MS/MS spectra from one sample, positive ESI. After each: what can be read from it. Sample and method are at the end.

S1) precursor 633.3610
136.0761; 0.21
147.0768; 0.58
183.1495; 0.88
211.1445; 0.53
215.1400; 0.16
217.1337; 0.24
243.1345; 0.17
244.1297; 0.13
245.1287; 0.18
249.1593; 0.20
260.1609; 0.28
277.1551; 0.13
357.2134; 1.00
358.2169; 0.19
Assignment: Likely formula C31H48N6O8 ([M+H]+, ion C31H49N6O8+). Likely class: Polypeptides. Eluted at 2.8 min.
Assigned peaks: 136.0761 C8H10NO+ | 147.0768 C5H11N2O3+ | 183.1495 C10H19N2O+ | 211.1445 C11H19N2O2+ | 215.1400 C10H19N2O3+ | 217.1337 C13H17N2O+ | 243.1345 C11H19N2O4+ | 244.1297 C10H18N3O4+ | 245.1287 C14H17N2O2+ | 260.1609 C11H22N3O4+ | 277.1551 C15H21N2O3+ | 357.2134 C16H29N4O5+

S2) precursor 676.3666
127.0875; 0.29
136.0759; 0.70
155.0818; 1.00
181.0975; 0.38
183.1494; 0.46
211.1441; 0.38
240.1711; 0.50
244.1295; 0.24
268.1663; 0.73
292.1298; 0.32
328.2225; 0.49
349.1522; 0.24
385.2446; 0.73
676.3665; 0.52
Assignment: Likely formula C32H49N7O9 ([M+H]+, ion C32H50N7O9+). Eluted at 2.9 min.
Assigned peaks: 127.0875 C6H11N2O+ | 136.0759 C8H10NO+ | 155.0818 C7H11N2O2+ | 181.0975 C9H13N2O2+ | 183.1494 C10H19N2O+ | 211.1441 C11H19N2O2+ | 240.1711 C12H22N3O2+ | 244.1295 C10H18N3O4+ | 268.1663 C13H22N3O3+ | 292.1298 C14H18N3O4+ | 328.2225 C14H28N6O3+•

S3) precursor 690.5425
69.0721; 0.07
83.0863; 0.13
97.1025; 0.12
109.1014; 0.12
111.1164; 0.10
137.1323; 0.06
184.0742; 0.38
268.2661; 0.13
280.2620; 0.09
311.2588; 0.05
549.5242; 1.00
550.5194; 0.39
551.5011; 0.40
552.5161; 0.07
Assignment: The ion is C38H77NO7P+. Eluted at 6.7 min.
Assigned peaks: 83.0863 C6H11+ | 97.1025 C7H13+ | 109.1014 C8H13+ | 111.1164 C8H15+ | 137.1323 C10H17+ | 184.0742 C5H15NO4P+ | 311.2588 C19H35O3+ | 549.5242 C36H69O3+ (C2H8NO4P lost) | 550.5194 C35H68NO3+ (C3H9O4P lost)

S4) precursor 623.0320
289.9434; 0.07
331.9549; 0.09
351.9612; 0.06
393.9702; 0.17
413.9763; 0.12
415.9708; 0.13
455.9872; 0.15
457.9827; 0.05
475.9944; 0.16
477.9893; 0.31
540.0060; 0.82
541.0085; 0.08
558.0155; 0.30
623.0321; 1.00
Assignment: No confident match or formula. Eluted at 5.0 min.

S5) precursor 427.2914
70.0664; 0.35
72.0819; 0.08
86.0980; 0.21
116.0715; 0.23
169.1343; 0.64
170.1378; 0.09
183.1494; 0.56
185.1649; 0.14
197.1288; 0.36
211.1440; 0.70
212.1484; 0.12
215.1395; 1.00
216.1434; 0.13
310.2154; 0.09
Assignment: Likely formula C21H38N4O5 ([M+H]+, ion C21H39N4O5+). Eluted at 2.9 min.
Candidates for C21H38N4O5 [M+H]+, with the chance of each: 0.23 CC(C)CC(NC(=O)C(N)C(C)C)C(=O)N1CCCC1C(=O)NC(C(=O)O)C(C)C | 0.09 CCC(C)C(NC(=O)C(N)C(C)C)C(=O)N1CCCC1C(=O)NC(C(=O)O)C(C)C (in silico) | 0.68 other
Assigned peaks: 70.0664 C4H8N+ | 72.0819 C4H10N+ | 116.0715 C5H10NO2+ | 169.1343 C9H17N2O+ | 183.1494 C10H19N2O+ | 185.1649 C10H21N2O+ | 197.1288 C10H17N2O2+ | 211.1440 C11H19N2O2+ | 215.1395 C10H19N2O3+

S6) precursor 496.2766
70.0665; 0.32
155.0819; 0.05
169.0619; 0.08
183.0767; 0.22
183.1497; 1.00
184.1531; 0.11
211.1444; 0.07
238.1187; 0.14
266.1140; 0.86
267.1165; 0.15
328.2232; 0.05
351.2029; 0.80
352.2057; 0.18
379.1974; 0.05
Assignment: Likely formula C23H37N5O7 ([M+H]+, ion C23H38N5O7+). Eluted at 3.0 min.
Candidates for C23H37N5O7 [M+H]+, with the chance of each: 0.15 CCC(C)C(NC(=O)C1CCCN1C(=O)CNC(=O)C1CCC(=O)N1)C(=O)NC(C(=O)O)C(C)C (in silico) | 0.04 CC(C)CC(NC(=O)C1CCCN1C(=O)CNC(=O)C1CCC(=O)N1)C(=O)NC(C(=O)O)C(C)C (in silico) | 0.81 other
Assigned peaks: 155.0819 C7H11N2O2+ | 169.0619 C7H9N2O3+ | 183.0767 C8H11N2O3+ | 183.1497 C10H19N2O+ | 211.1444 C11H19N2O2+ | 238.1187 C11H16N3O3+ | 266.1140 C12H16N3O4+ | 328.2232 C16H30N3O4+ (C7H8N2O3 lost) | 351.2029 C17H27N4O4+ (C6H11NO3 lost) | 379.1974 C18H27N4O5+ (C5H11NO2 lost)

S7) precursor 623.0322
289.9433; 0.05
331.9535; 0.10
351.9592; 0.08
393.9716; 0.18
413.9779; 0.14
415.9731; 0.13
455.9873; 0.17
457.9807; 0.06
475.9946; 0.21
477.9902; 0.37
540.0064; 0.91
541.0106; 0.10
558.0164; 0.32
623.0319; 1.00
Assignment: Unknown. Eluted at 5.6 min.

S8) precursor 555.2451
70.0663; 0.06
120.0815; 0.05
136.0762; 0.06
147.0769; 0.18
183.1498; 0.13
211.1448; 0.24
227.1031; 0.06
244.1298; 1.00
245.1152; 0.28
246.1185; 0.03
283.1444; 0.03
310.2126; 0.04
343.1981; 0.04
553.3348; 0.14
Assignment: Likely formula C28H34N4O8 ([M+H]+, ion C28H35N4O8+). Eluted at 2.7 min.
Candidates for C28H34N4O8 [M+H]+, with the chance of each: 0.21 NC(Cc1ccccc1)C(=O)NC(Cc1ccc(O)cc1)C(=O)N1CCCC1C(=O)NC(CCC(=O)O)C(=O)O (in silico) | 0.79 other
Assigned peaks: 70.0663 C4H8N+ | 120.0815 C8H10N+ | 136.0762 C8H10NO+ | 147.0769 C5H11N2O3+ | 183.1498 C10H19N2O+ | 211.1448 C11H19N2O2+ | 227.1031 C10H15N2O4+ | 244.1298 C10H18N3O4+ | 245.1152 C10H17N2O5+ | 310.2126 C16H28N3O3+

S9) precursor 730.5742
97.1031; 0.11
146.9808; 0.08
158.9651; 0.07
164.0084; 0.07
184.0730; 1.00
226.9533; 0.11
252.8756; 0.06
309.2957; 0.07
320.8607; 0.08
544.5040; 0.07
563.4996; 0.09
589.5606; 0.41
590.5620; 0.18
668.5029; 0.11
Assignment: The ion is C41H81NO7P+. Likely class: Glycerophospholipids. Eluted at 9.3 min.
Assigned peaks: 184.0730 C9H12O4+• | 589.5606 C39H73O3+ (C2H8NO4P lost) | 668.5029 C38H71NO6P+ (C3H10O lost)

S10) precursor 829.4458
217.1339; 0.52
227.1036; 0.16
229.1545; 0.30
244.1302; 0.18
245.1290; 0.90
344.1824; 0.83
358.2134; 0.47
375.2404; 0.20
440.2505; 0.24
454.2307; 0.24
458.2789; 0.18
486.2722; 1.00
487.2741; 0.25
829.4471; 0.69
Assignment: Likely formula C40H60N8O11 ([M+H]+, ion C40H61N8O11+). Eluted at 3.1 min.
Assigned peaks: 217.1339 C13H17N2O+ | 227.1036 C10H15N2O4+ | 245.1290 C14H17N2O2+ | 344.1824 C15H26N3O6+ | 358.2134 C20H28N3O3+ | 829.4471 precursor

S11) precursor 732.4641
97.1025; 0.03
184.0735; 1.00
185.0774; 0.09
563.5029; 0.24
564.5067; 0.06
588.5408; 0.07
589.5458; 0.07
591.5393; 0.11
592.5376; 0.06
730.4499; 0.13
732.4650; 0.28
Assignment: The ion is best explained as C41H67NO8P+. Eluted at 6.7 min.
Assigned peaks: 184.0735 C5H15NO4P+ | 732.4650 precursor

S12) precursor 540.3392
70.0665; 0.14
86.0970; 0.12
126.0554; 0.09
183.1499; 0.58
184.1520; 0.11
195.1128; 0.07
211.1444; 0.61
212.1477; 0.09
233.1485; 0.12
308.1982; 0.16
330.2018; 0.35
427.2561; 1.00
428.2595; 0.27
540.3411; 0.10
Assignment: Likely formula C26H45N5O7 ([M+H]+, ion C26H46N5O7+). Eluted at 2.9 min.
Candidates for C26H45N5O7 [M+H]+, with the chance of each: 0.46 CCC(C)C(N)C(=O)N1CCCC1C(=O)N1CCCC1C(=O)NC(CC(C)C)C(=O)NC(C(=O)O)C(C)O | 0.04 CCC(C)C(N)C(=O)N1CCCC1C(=O)N1CCCC1C(=O)NC(C(=O)NC(C(=O)O)C(C)O)C(C)CC (in silico) | 0.03 CC(C)CC(N)C(=O)N1CCCC1C(=O)N1CCCC1C(=O)NC(CC(C)C)C(=O)NC(C(=O)O)C(C)O (in silico) | 0.47 other
Assigned peaks: 86.0970 C5H12N+ | 126.0554 C6H8NO2+ | 183.1499 C10H19N2O+ | 195.1128 C10H15N2O2+ | 211.1444 C11H19N2O2+ | 308.1982 C16H26N3O3+ | 427.2561 C20H35N4O6+ (C6H11NO lost) | 540.3411 precursor

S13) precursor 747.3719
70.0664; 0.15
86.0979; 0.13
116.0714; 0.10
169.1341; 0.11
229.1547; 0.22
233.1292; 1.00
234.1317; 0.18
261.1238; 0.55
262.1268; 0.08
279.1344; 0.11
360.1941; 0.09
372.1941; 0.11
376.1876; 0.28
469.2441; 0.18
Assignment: Likely formula C39H50N6O9 ([M+H]+, ion C39H51N6O9+). Eluted at 3.6 min.
Assigned peaks: 70.0664 C4H8N+ | 116.0714 C5H10NO2+ | 169.1341 C9H17N2O+ | 229.1547 C11H21N2O3+ | 233.1292 C13H17N2O2+ | 261.1238 C14H17N2O3+ | 279.1344 C14H19N2O4+ | 360.1941 C19H26N3O4+ | 372.1941 C20H26N3O4+ | 376.1876 C19H26N3O5+

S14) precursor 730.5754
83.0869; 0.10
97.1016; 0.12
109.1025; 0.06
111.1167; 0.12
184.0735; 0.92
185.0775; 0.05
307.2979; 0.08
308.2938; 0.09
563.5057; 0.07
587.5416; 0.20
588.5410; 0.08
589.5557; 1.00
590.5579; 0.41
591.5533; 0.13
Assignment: The ion is C41H81NO7P+. Eluted at 6.9 min.
Assigned peaks: 97.1016 C7H13+ | 109.1025 C8H13+ | 111.1167 C8H15+ | 184.0735 C5H15NO4P+ | 563.5057 C36H67O4+ (C5H14NO3P lost) | 587.5416 C39H71O3+ (C2H10NO4P lost) | 589.5557 C39H73O3+ (C2H8NO4P lost)

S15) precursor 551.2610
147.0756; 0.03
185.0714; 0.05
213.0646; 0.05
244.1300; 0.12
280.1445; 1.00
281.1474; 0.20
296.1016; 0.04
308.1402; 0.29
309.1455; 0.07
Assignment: Likely formula C28H34N6O6 ([M+H]+, ion C28H35N6O6+). Eluted at 4.1 min.
Assigned peaks: 185.0714 C11H9N2O+ | 244.1300 C10H18N3O4+ | 280.1445 C17H18N3O+ | 308.1402 C18H18N3O2+

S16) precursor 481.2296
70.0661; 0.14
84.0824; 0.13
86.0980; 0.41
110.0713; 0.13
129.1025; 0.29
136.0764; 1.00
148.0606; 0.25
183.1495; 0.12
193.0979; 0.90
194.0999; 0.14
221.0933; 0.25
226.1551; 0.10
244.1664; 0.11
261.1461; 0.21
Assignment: Likely formula C22H32N4O8 ([M+H]+, ion C22H33N4O8+). Likely class: Polypeptides. Eluted at 2.6 min.
Candidates for C22H32N4O8 [M+H]+, with the chance of each: 0.17 CC(C)CC(NC(=O)C(Cc1ccc(O)cc1)NC(=O)CN)C(=O)NC(CCC(=O)O)C(=O)O (in silico) | 0.83 other
Assigned peaks: 70.0661 C4H8N+ | 110.0713 C5H8N3+ | 129.1025 C6H13N2O+ | 136.0764 C8H10NO+ | 148.0606 C5H10NO4+ | 183.1495 C10H19N2O+ | 193.0979 C10H13N2O2+ | 221.0933 C11H13N2O3+ | 226.1551 C11H20N3O2+ | 244.1664 C11H22N3O3+ | 261.1461 C11H21N2O5+

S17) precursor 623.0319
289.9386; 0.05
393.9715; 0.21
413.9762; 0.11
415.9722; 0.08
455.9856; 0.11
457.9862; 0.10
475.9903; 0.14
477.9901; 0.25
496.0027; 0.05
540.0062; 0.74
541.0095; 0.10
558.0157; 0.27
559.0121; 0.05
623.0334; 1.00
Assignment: Unassigned. Eluted at 8.0 min.

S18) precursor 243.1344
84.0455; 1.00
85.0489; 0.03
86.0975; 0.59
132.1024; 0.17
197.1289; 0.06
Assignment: The ion is C11H19N2O4+. Eluted at 2.6 min.
Assigned peaks: 84.0455 C4H6NO+ (C7H13NO3 lost) | 86.0975 C5H12N+ (C6H7NO4 lost) | 132.1024 C6H14NO2+ (C5H5NO2 lost) | 197.1289 C10H17N2O2+ (CH2O2 lost)

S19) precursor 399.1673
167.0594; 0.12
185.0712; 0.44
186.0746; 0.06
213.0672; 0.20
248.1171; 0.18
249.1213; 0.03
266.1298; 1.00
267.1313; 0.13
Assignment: Likely formula C20H22N4O5 ([M+H]+, ion C20H23N4O5+). Eluted at 4.0 min.
Candidates for C20H22N4O5 [M+H]+, with the chance of each: 0.20 CC(C)C(NC(=O)c1cc2c(cn1)[nH]c1ccccc12)C(=O)NC(CO)C(=O)O (in silico) | 0.80 other
Assigned peaks: 185.0712 C11H9N2O+ | 213.0672 C12H9N2O2+ (C8H14N2O3 lost) | 248.1171 C13H16N2O3+• | 266.1298 C16H16N3O+ (C4H7NO4 lost)

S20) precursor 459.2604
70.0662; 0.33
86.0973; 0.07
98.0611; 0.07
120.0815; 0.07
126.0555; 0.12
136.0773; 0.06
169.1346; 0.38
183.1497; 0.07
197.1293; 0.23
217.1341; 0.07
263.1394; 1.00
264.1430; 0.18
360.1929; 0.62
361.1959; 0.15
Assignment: Likely formula C24H34N4O5 ([M+H]+, ion C24H35N4O5+). Likely class: Polypeptides. Eluted at 3.0 min.
Candidates for C24H34N4O5 [M+H]+, with the chance of each: 0.22 CC(C)C(N)C(=O)N1CCCC1C(=O)N1CCCC1C(=O)NC(Cc1ccccc1)C(=O)O (in silico) | 0.78 other
Assigned peaks: 70.0662 C4H8N+ | 86.0973 C5H12N+ | 98.0611 C5H8NO+ | 120.0815 C8H10N+ | 126.0555 C6H8NO2+ | 169.1346 C9H17N2O+ | 183.1497 C10H19N2O+ | 197.1293 C10H17N2O2+ | 217.1341 C13H17N2O+ | 263.1394 C14H19N2O3+ (C10H16N2O2 lost) | 360.1929 C19H26N3O4+ (C5H9NO lost)

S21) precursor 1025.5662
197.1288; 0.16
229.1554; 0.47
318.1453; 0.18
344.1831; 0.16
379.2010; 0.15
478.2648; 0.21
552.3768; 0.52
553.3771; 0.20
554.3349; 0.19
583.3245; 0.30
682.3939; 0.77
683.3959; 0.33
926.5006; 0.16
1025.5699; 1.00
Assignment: Unknown. Eluted at 3.4 min.

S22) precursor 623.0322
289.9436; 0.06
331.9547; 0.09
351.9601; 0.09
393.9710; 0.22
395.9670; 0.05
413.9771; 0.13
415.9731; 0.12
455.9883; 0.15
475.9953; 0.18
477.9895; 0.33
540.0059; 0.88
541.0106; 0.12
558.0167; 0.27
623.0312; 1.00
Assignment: Unassigned. Eluted at 6.2 min.

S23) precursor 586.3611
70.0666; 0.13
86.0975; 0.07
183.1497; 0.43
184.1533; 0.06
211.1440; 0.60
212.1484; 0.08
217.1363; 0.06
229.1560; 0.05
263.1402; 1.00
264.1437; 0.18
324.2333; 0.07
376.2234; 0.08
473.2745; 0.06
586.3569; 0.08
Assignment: Likely formula C31H47N5O6 ([M+H]+, ion C31H48N5O6+). Eluted at 3.5 min.
Candidates for C31H47N5O6 [M+H]+, with the chance of each: 0.27 CC(C)CC(N)C(=O)N1CCCC1C(=O)NC(CC(C)C)C(=O)N1CCCC1C(=O)NC(Cc1ccccc1)C(=O)O | 0.06 CCC(C)C(NC(=O)C1CCCN1C(=O)C(N)CC(C)C)C(=O)N1CCCC1C(=O)NC(Cc1ccccc1)C(=O)O (in silico) | 0.03 CCC(C)C(N)C(=O)N1CCCC1C(=O)NC(CC(C)C)C(=O)N1CCCC1C(=O)NC(Cc1ccccc1)C(=O)O (in silico) | 0.64 other
Assigned peaks: 86.0975 C5H12N+ | 183.1497 C10H19N2O+ | 211.1440 C11H19N2O2+ | 229.1560 C11H21N2O3+ | 263.1402 C14H19N2O3+ | 324.2333 C22H30NO+ | 376.2234 C20H30N3O4+ | 586.3569 precursor

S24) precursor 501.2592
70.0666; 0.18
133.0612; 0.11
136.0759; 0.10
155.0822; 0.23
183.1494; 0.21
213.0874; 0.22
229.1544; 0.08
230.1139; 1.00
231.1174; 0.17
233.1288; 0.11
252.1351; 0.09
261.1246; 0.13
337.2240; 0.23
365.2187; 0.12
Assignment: Unassigned. Eluted at 3.2 min.

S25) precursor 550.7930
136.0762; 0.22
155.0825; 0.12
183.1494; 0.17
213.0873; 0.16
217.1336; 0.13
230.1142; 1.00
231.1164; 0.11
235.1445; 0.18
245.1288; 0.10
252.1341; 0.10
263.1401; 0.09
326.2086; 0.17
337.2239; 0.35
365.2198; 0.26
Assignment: Not annotated. Eluted at 3.3 min.

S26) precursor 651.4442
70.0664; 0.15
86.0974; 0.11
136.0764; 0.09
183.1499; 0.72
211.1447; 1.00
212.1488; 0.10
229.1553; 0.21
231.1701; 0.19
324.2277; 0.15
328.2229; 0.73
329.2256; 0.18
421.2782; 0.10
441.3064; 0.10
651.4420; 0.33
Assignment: Likely formula C33H58N6O7 ([M+H]+, ion C33H59N6O7+). Eluted at 3.5 min.
Assigned peaks: 70.0664 C4H8N+ | 86.0974 C5H12N+ | 136.0764 C8H10NO+ | 183.1499 C10H19N2O+ | 211.1447 C11H19N2O2+ | 229.1553 C11H21N2O3+ | 421.2782 C17H37N6O6+ | 441.3064 C17H41N6O7+ | 651.4420 precursor

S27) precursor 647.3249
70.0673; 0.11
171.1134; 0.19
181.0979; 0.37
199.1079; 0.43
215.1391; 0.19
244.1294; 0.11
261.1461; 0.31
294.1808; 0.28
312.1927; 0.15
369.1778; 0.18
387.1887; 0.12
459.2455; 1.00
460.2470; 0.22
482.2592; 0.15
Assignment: Likely formula C27H46N6O12 ([M+H]+, ion C27H47N6O12+). Eluted at 2.5 min.
Assigned peaks: 171.1134 C8H15N2O2+ | 181.0979 C9H13N2O2+ | 199.1079 C9H15N2O3+ | 215.1391 C10H19N2O3+ | 244.1294 C10H18N3O4+ | 312.1927 C15H26N3O4+

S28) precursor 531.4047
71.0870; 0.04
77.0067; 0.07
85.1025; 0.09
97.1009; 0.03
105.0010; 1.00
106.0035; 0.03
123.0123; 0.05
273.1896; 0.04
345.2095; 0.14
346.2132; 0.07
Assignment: CCCCCCCCCCCCOC(=O)CCSCCC(=O)OCCCCCCC(O)CCCCC or a close isomer (C30H58O5S, [M+H]+). Eluted at 7.5 min.
Candidates for C30H58O5S [M+H]+, with the chance of each: 0.21 Didodecyl 3,3'-sulphinylbispropionate, CCCCCCCCCCCCOC(=O)CC[S+]([O-])CCC(=O)OCCCCCCCCCCCC | 0.12 CCCCCCCCCCCCOC(=O)CCSCCC(=O)OCCCCCCC(O)CCCCC | 0.67 other
Assigned peaks: 77.0067 C2H5OS+ | 85.1025 C6H13+ | 105.0010 C3H5O2S+ | 123.0123 C3H7O3S+ | 345.2095 C18H33O4S+ (C12H26O lost)

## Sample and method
Source: Akkermansia muciniphila
Acquired on: impact HD
Run details: extract: methanol-water (4:1)
Project: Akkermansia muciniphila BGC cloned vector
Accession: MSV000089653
